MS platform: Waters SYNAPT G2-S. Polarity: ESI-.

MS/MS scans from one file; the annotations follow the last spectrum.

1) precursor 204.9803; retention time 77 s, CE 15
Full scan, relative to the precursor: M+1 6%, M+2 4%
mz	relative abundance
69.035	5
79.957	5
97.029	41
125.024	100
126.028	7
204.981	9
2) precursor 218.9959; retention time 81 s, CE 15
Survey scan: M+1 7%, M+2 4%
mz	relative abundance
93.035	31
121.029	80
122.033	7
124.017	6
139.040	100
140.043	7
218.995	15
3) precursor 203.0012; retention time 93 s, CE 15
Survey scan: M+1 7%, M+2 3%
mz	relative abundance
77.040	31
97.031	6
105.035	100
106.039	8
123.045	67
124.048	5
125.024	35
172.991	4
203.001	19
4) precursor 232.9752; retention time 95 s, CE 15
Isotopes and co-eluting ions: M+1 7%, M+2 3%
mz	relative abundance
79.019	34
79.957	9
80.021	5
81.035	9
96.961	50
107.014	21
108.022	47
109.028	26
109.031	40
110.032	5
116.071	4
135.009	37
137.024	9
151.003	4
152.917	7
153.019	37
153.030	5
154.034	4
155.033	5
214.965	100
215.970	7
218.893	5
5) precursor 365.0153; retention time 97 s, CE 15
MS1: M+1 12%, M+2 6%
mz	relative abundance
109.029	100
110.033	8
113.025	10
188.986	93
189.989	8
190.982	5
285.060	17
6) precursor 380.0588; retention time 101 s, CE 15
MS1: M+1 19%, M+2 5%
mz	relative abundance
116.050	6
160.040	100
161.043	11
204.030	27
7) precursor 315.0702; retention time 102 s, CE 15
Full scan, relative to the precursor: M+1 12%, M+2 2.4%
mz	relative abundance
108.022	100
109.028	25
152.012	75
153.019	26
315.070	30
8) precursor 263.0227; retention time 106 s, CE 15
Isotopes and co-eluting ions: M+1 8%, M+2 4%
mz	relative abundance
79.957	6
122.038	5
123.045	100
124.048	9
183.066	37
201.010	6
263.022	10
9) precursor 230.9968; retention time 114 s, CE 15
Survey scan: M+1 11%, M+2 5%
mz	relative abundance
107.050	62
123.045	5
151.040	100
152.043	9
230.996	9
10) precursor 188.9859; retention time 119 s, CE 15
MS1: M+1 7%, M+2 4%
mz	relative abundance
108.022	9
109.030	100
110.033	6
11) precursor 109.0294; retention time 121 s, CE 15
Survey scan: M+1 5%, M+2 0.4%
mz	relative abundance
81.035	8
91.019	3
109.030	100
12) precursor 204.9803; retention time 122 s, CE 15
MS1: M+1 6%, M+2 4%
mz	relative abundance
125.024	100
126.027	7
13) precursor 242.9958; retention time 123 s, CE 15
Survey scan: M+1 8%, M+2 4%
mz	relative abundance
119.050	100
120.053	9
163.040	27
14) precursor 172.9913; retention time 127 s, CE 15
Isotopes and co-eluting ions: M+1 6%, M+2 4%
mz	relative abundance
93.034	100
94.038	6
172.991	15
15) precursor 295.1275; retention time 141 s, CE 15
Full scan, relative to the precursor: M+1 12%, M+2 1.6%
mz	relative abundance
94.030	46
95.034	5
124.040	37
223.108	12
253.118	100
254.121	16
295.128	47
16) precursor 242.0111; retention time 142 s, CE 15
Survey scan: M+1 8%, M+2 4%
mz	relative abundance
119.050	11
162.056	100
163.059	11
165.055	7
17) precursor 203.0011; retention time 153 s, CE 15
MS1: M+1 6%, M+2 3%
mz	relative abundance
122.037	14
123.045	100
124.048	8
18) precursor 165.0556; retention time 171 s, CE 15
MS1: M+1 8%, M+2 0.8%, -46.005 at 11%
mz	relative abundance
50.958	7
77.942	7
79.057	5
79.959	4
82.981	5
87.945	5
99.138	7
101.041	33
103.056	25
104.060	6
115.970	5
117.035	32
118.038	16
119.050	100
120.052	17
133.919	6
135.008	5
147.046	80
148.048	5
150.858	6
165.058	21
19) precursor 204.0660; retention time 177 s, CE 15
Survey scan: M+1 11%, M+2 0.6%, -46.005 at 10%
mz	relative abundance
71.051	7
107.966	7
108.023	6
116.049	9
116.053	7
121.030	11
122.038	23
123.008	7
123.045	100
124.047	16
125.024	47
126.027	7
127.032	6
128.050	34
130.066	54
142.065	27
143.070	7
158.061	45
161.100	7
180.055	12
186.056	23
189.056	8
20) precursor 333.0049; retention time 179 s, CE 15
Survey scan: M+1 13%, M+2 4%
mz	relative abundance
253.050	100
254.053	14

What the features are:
1 (204.9803): Ion formula probably C6H5O6S-.
Possible structures for C6H6O6S [M-H]- (probability): 0.30 3-Hydroxy-2-methyl-4-pyrone sulfate, Cc1occc(=O)c1OS(=O)(=O)O | 0.70 not listed
2 (218.9959): Ion C7H7O6S-, likely [M-H]- of C7H8O6S; structure open. Class: Organic sulfuric acids and derivatives.
3 (203.0012): Ion C7H7O5S-, likely [M-H]- of C7H8O5S; structure open. Class: Organic sulfuric acids and derivatives. (p = 0.94).
Possible structures for C7H8O5S [M-H]- (probability): 0.11 [4-(hydroxymethyl)phenyl] hydrogen sulfate, O=S(=O)(O)Oc1ccc(CO)cc1 (in silico) | 0.89 not listed
4 (232.9752): Ion formula probably C7H5O7S-.
Possible structures for C7H6O7S [M-H]- (probability): 0.14 2,5-dihydroxy-3-sulfobenzoic acid, O=C(O)c1cc(O)cc(S(=O)(=O)O)c1O | 0.06 3,5-Dihydroxybenzoic acid sulfate, O=C(O)c1cc(O)cc(OS(=O)(=O)O)c1 | 0.80 not listed
5 (365.0153): Ion C12H13O11S-, likely [M-H]- of C12H14O11S; structure open. Class: Organooxygen compounds. (p = 0.98).
Possible structures for C12H14O11S [M-H]- (probability): 0.16 O=C(O)C1OC(Oc2ccccc2OS(=O)(=O)O)C(O)C(O)C1O (in silico) | 0.84 not listed
6 (380.0588): Ion C16H14NO10-, likely [M-H]- of C16H15NO10; structure open. Class: Organooxygen compounds. (p = 0.95)
7 (315.0702): Ion C13H15O9-, likely [M-H]- of C13H16O9; structure open.
Possible structures for C13H16O9 [M-H]- (probability): 0.15 gentisic acid 5-O-beta-glucoside, O=C(O)c1cc(OC2OC(CO)C(O)C(O)C2O)ccc1O | 0.04 Protocatechuic acid 4-O-beta-glucoside, O=C(O)c1ccc(OC2OC(CO)C(O)C(O)C2O)c(O)c1 | 0.03 2,3-dihydroxybenzoic acid 3-O-glucoside, O=C(O)c1cccc(OC2OC(CO)C(O)C(O)C2O)c1O | 0.03 2,5-dihydroxybenzoic acid 2-O-glucoside, O=C(O)c1cc(O)ccc1OC1OC(CO)C(O)C(O)C1O | 0.75 not listed
8 (263.0227): Ion C9H11O7S-, likely [M-H]- of C9H12O7S; structure open. (p = 0.99).
Possible structures for C9H12O7S [M-H]- (probability): 0.07 O=S(=O)(O)Oc1ccc(CC(O)CO)cc1O (in silico) | 0.06 O=S(=O)(O)Oc1cc(CC(O)CO)ccc1O (in silico) | 0.87 not listed
9 (230.9968): Ion C8H7O6S-, likely [M-H]- of C8H8O6S; structure open. (p = 0.96).
Possible structures for C8H8O6S [M-H]- (probability): 0.35 2-[4-(sulfooxy)phenyl]acetic acid, O=C(O)Cc1ccc(OS(=O)(=O)O)cc1 | 0.04 3-Hydroxyphenylaceitic acid sulfate, O=C(O)Cc1cccc(OS(=O)(=O)O)c1 | 0.61 not listed
10 (188.9859): Ion C6H5O5S-, likely [M-H]- of C6H6O5S; structure open.
Possible structures for C6H6O5S [M-H]- (probability): 0.19 Quinol sulfate, O=S(=O)(O)Oc1ccc(O)cc1 | 0.09 Dobesilic acid, O=S(=O)(O)c1cc(O)ccc1O | 0.06 resorcinol sulfate, O=S(=O)(O)Oc1cccc(O)c1 | 0.66 not listed
11 (109.0294): Ion C6H5O2-, likely [M-H]- of C6H6O2; structure open. (p = 0.96).
Possible structures for C6H6O2 [M-H]- (probability): 0.16 Hydroquinone, Oc1ccc(O)cc1 | 0.11 Catechol, Oc1ccccc1O | 0.03 3-hydroxycyclohexa-2,4-dien-1-one, O=C1C=C(O)C=CC1 (in silico) | 0.70 not listed
12 (204.9803): Ion C6H5O6S-, likely [M-H]- of C6H6O6S; structure open.
Possible structures for C6H6O6S [M-H]- (probability): 0.06 Pyrogallol-2-O-sulfate, O=S(=O)(O)Oc1c(O)cccc1O | 0.06 4-hydroxycatechol sulfate, O=S(=O)(O)Oc1cc(O)ccc1O | 0.04 Pyrogallol-1-O-sulphate, O=S(=O)(O)Oc1cccc(O)c1O | 0.04 (3,4-dihydroxyphenyl) hydrogen sulfate, O=S(=O)(O)Oc1ccc(O)c(O)c1 (in silico) | 0.80 not listed
13 (242.9958): Ion C9H7O6S-, likely [M-H]- of C9H8O6S; structure open.
Possible structures for C9H8O6S [M-H]- (probability): 0.20 4-Hydroxycinnamic acid sulfate, O=C(O)C=Cc1ccc(OS(=O)(=O)O)cc1 | 0.08 3-(2-sulfooxyphenyl)prop-2-enoic acid, O=C(O)C=Cc1ccccc1OS(=O)(=O)O | 0.03 3-Hydroxycinnamate sulfate, O=C(O)C=Cc1cccc(OS(=O)(=O)O)c1 | 0.69 not listed
14 (172.9913): Best structure, with high confidence: Phenylsulfate, O=S(=O)(O)Oc1ccccc1 (C6H6O4S, [M-H]-).
Possible structures for C6H6O4S [M-H]- (probability): 0.94 Phenylsulfate, O=S(=O)(O)Oc1ccccc1 | 0.06 not listed
15 (295.1275): Ion C14H19N2O5-, likely [M-H]- of C14H20N2O5; structure open.
Possible structures for C14H20N2O5 [M-H]- (probability): 0.19 CC(=O)NC(CCCCn1c(C=O)ccc1CO)C(=O)O (in silico) | 0.81 not listed
16 (242.0111): Ion C9H8NO5S-, likely [M-H]- of C9H9NO5S; structure open. (p = 1.00)
17 (203.0011): Ion C7H7O5S-, likely [M-H]- of C7H8O5S; structure open. (p = 0.98).
Possible structures for C7H8O5S [M-H]- (probability): 0.26 2-Methoxyphenol sulfate, COc1ccccc1OS(=O)(=O)O | 0.07 3-Methoxyphenol sulfate, COc1cccc(OS(=O)(=O)O)c1 | 0.67 not listed
18 (165.0556): Ion formula C9H9O3-; adduct and structure open.
19 (204.0660): Ion formula C11H10NO3-; adduct and structure open. (p = 0.99)
20 (333.0049): Ion C15H9O7S-, likely [M-H]- of C15H10O7S; structure open. (p = 0.99)
